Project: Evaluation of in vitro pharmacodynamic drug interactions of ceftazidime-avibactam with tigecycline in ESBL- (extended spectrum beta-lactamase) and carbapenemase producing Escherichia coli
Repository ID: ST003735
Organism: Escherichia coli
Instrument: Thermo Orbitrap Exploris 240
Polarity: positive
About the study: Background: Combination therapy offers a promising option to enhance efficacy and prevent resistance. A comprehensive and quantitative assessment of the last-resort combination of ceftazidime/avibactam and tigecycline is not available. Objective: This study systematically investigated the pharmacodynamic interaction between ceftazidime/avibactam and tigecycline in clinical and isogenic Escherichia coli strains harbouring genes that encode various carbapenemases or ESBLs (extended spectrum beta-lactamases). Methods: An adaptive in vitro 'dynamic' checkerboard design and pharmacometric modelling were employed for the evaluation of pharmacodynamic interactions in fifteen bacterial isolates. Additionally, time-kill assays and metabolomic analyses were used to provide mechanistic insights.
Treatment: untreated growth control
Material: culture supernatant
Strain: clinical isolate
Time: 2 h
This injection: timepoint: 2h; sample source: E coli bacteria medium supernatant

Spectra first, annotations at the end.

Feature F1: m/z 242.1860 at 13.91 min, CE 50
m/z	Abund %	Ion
66.961	22
84.081	92	C5H10N+
85.040	41	C3H5N2O+
86.096	73	C5H12N+
112.076	26	C6H10NO+
113.108	29	C6H13N2+
141.103	64	C7H13N2O+
197.166	36
225.160	100	C12H21N2O2+
242.185	34	C12H24N3O2+ precursor
Feature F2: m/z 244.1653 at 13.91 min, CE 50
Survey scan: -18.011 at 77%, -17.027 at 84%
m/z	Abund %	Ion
70.065	100	C4H8N+
78.872	6
84.081	45	C5H10N+
110.071	8	C5H8N3+
147.113	10	C6H15N2O2+
Feature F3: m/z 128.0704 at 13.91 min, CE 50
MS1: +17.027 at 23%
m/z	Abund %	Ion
48.049	10
55.054	28	C4H7+
70.065	20	C4H8N+
82.065	100	C5H8N+
100.076	22	C5H10NO+
128.071	42	C6H10NO2+ precursor
Feature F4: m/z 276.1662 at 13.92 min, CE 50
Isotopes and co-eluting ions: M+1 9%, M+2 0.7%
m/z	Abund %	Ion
60.056	20
70.065	100	C4H8N+
74.060	11	C3H8NO+
112.087	11	C5H10N3+
115.086	6	C5H11N2O+
116.070	9	C5H10NO2+
158.092	7	C6H12N3O2+
175.119	19	C6H15N4O2+
259.140	8	C10H19N4O4+
276.166	19	C10H22N5O4+ precursor
Feature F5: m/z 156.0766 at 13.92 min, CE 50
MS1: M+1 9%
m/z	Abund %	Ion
60.057	4
68.037	3
83.061	16	C4H7N2+
93.045	10	C5H5N2+
95.060	8	C5H7N2+
108.850	3
110.071	100	C5H8N3+
Feature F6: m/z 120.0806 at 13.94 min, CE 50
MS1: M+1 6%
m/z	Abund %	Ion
42.034	2	C2H4N+
56.049	6	C3H6N+
74.060	9
77.038	4	C6H5+
91.054	4	C7H7+
93.070	10	C7H9+
102.055	2
103.054	56	C8H7+
105.045	2
120.081	100	C8H10N+ precursor
Feature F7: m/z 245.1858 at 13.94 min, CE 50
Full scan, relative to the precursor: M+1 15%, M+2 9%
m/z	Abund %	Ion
60.056	6
69.070	9	C5H9+
70.065	60	C4H8N+
86.096	100	C5H12N+
98.060	6	C5H8NO+
120.081	10	C8H10N+
242.047	6
Feature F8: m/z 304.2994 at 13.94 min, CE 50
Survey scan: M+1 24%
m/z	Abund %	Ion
58.065	38	C3H8N+
64.979	4
91.054	100	C7H7+
212.237	20	C14H30N+
304.298	28	C21H38N+ precursor
Feature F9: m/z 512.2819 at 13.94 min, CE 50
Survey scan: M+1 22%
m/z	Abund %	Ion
70.065	12	C4H8N+
75.082	8
83.060	10	C4H7N2+
84.081	13	C5H10N+
86.097	12	C5H12N+
95.060	15	C5H7N2+
110.071	100	C5H8N3+
178.134	27	C10H16N3+
223.157	27	C13H21NO2+•
465.461	9
Feature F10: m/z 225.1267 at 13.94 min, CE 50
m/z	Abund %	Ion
58.065	100	C3H8N+
84.045	42	C4H6NO+
86.097	32	C5H12N+
168.069	49	C5H14NO3S+
225.126	31	C8H21N2O3S+ precursor
Feature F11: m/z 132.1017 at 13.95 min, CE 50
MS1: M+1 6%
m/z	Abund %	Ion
44.049	13	C2H6N+
56.049	6
57.033	21
58.029	5
68.049	4
69.070	6	C5H9+
84.044	5
86.060	8
86.096	100	C5H12N+
132.102	4	C6H14NO2+ precursor
Feature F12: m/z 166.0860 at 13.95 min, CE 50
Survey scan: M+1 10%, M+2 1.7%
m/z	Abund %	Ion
79.054	2	C6H7+
93.070	2	C7H9+
103.054	16	C8H7+
107.049	2	C7H7O+
120.081	100	C8H10N+
Feature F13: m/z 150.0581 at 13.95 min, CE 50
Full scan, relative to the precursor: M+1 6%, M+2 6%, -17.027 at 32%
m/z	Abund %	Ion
56.049	100	C3H6N+
61.011	72	C2H5S+
87.027	12	C4H7S+
102.055	12	C4H8NO2+
104.053	36	C4H10NS+
133.032	31	C5H9O2S+
Feature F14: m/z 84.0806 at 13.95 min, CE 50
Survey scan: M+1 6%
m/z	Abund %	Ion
41.038	1	C3H5+
42.034	1	C2H4N+
55.054	4	C4H7+
56.049	18	C3H6N+
67.054	1	C5H7+
70.953	1
84.081	100	C5H10N+ precursor
Feature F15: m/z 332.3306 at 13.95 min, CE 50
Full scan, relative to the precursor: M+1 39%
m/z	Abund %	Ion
58.065	37	C3H8N+
80.050	4
84.081	17	C5H10N+
91.054	100	C7H7+
129.102	10
130.086	6
240.268	24	C16H34N+
332.331	38	C23H42N+ precursor
Feature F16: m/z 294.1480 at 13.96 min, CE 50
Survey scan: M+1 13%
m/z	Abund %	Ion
56.049	6	C3H6N+
84.081	100	C5H10N+
129.102	7	C6H13N2O+
134.085	2
213.124	4	C10H17N2O3+
230.150	3
267.789	2
Feature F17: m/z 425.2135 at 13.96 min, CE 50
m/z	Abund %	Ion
60.056	12
70.065	100	C4H8N+
95.061	6	C5H7N2+
110.071	64	C5H8N3+
112.087	30	C5H10N3+
156.077	34	C6H10N3O2+
157.109	8	C6H13N4O+
225.172	19
271.176	12	C12H23N4O3+
288.202	37	C12H26N5O3+
Feature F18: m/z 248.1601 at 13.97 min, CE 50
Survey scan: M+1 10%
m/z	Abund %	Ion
56.049	4
74.060	4
84.081	100	C5H10N+
101.107	2
129.102	6	C6H13N2O+
130.086	4
147.113	3
Feature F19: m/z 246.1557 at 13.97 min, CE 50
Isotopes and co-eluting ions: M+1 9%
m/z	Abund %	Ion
60.056	17
70.065	100	C4H8N+
84.081	5	C5H10N+
112.087	9	C5H10N3+
170.081	3
175.119	9	C6H15N4O2+
186.124	4	C8H16N3O2+
187.108	6	C8H15N2O3+
229.129	8	C9H17N4O3+
246.156	13	C9H20N5O3+ precursor
Feature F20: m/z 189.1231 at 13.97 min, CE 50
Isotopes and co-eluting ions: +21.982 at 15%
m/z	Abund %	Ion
44.049	67	C2H6N+
72.081	68	C4H10N+
86.096	100	C5H12N+
120.081	43
129.963	38

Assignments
F1 (242.1860): Likely formula C12H23N3O2 ([M+H]+, ion C12H24N3O2+). (p = 0.74).
Chance of each structure for C12H23N3O2 [M+H]+: 3-(4-aminobutyl)-6-(2-methylpropyl)piperazine-2,5-dione, CC(C)CC1NC(=O)C(CCCCN)NC1=O 0.34; 3-(4-aminobutyl)-6-[(2S)-butan-2-yl]piperazine-2,5-dione, CCC(C)C1NC(=O)C(CCCCN)NC1=O (in silico) 0.12; none of these 0.54
F2 (244.1653): The ion is C11H22N3O3+. Class: Carboxylic acids and derivatives. May be an in-source fragment.
F3 (128.0704): The ion is C6H10NO2+.
Chance of each structure: O=C(O)C1=NCCCC1 as [M+H]+ 0.31; Isoguvacine, O=C(O)C1=CCNCC1 as [M+H]+ 0.07; O=C(O)C1CCC(O)CN1 as [M+H-H2O]+ 0.04; 4-Methylene-proline, C=C1CNC(C(=O)O)C1 as [M+H]+ 0.04; none of these 0.54
F4 (276.1662): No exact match. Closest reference: Valylarginine, CC(C)C(N)C(=O)NC(CCCN=C(N)N)C(=O)O ([M+H]+ 274.1874), shifted by +1.9793 (+O -CH2). Likely C10H21N5O4, observed as [M+H]+. Treat the relationship as a lead only.
F5 (156.0766): The ion is C6H10N3O2+.
F6 (120.0806): The ion is C8H10N+. May be an in-source fragment.
F7 (245.1858): Likely formula C12H24N2O3 ([M+H]+, ion C12H25N2O3+). Class: Carboxylic acids and derivatives. (p = 0.98).
Chance of each structure for C12H24N2O3 [M+H]+: Isoleucylisoleucine, CCC(C)C(N)C(=O)NC(C(=O)O)C(C)CC 0.08; H-Leu-Ile-OH, CCC(C)C(NC(=O)C(N)CC(C)C)C(=O)O 0.06; Leucylleucine, CC(C)CC(N)C(=O)NC(CC(C)C)C(=O)O 0.05; H-Ile-Leu-OH, CCC(C)C(N)C(=O)NC(CC(C)C)C(=O)O 0.04; none of these 0.77
F8 (304.2994): [M]+ of C21H38N: Benzododecinium, CCCCCCCCCCCC[N+](C)(C)Cc1ccccc1, or an isomer much like it. Class: Benzene and substituted derivatives. (p = 0.97).
Chance of each structure for C21H38N [M]+: Benzododecinium, CCCCCCCCCCCC[N+](C)(C)Cc1ccccc1 0.97; none of these 0.03
F9 (512.2819): Likely formula C22H37N7O7 ([M+H]+, ion C22H38N7O7+). Class: Polypeptides.
Chance of each structure for C22H37N7O7 [M+H]+: CCC(C)C(NC(=O)C(N)Cc1cnc[nH]1)C(=O)NC(CCCCN)C(=O)NC(CC(=O)O)C(=O)O (in silico) 0.06; CC(C)CC(NC(=O)C(N)Cc1cnc[nH]1)C(=O)NC(CCCCN)C(=O)NC(CC(=O)O)C(=O)O (in silico) 0.04; none of these 0.90
F10 (225.1267): The ion is C8H21N2O3S+. Class: Organic sulfonic acids and derivatives. (p = 1.00).
Chance of each structure for C8H21N2O3S [M]+: 3-aminopropyl-dimethyl-(3-sulfopropyl)azanium, C[N+](C)(CCCN)CCCS(=O)(=O)O 0.30; none of these 0.70
F11 (132.1017): Tentative: Leucine (C6H13NO2, [M+H]+), CC(C)CC(N)C(=O)O, or a close isomer.
F12 (166.0860): C9H11NO2, seen as [M+H]+. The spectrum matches Phenylalanine, NC(Cc1ccccc1)C(=O)O (MSI level 2). (Carboxylic acids and derivatives)
F13 (150.0581): Methionine, C5H11NO2S, [M+H]+, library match (level 2). SMILES CSCCC(N)C(=O)O. Belongs to Organic acids and derivatives > Carboxylic acids and derivatives.
F14 (84.0806): The ion is C5H10N+. May be an in-source fragment.
F15 (332.3306): [M]+ of C23H42N: Benzyl-dimethyl-tetradecylammonium, CCCCCCCCCCCCCC[N+](C)(C)Cc1ccccc1, or an isomer much like it. Class: Benzene and substituted derivatives.
Chance of each structure for C23H42N [M]+: Benzyl-dimethyl-tetradecylammonium, CCCCCCCCCCCCCC[N+](C)(C)Cc1ccccc1 0.97; none of these 0.03
F16 (294.1480): Likely formula C11H23N3O4S ([M+H]+, ion C11H24N3O4S+). Class: Carboxylic acids and derivatives. (p = 0.96).
Chance of each structure for C11H23N3O4S [M+H]+: 2-(2,6-diaminohexanoylamino)-4-methylsulfinylbutanoic acid, CS(=O)CCC(NC(=O)C(N)CCCCN)C(=O)O 0.25; CS(=O)CCC(N)C(=O)NC(CCCCN)C(=O)O (in silico) 0.06; none of these 0.69
F17 (425.2135): Likely formula C18H28N6O6 ([M+H]+, ion C18H29N6O6+). (p = 0.91)
F18 (248.1601): Likely formula C10H21N3O4 ([M+H]+, ion C10H22N3O4+).
Chance of each structure for C10H21N3O4 [M+H]+: Lysyl threonine, CC(O)C(NC(=O)C(N)CCCCN)C(=O)O 0.29; Thr-Lys, CC(O)C(N)C(=O)NC(CCCCN)C(=O)O 0.05; none of these 0.66
F19 (246.1557): Level 3: related to the [M+H]+ ion of 2-(2-amino-5-carbamimidamidopentanamido)-3-methylpentanoic acid, CCC(C)C(NC(=O)C(N)CCCN=C(N)N)C(=O)O, with -C3H6 (-42.0470 Da). So [M+H]+ of C9H19N5O3. The formula is firmer than the structure.
F20 (189.1231): The ion is C8H17N2O3+. Class: Carboxylic acids and derivatives. May be an in-source fragment. (p = 1.00)
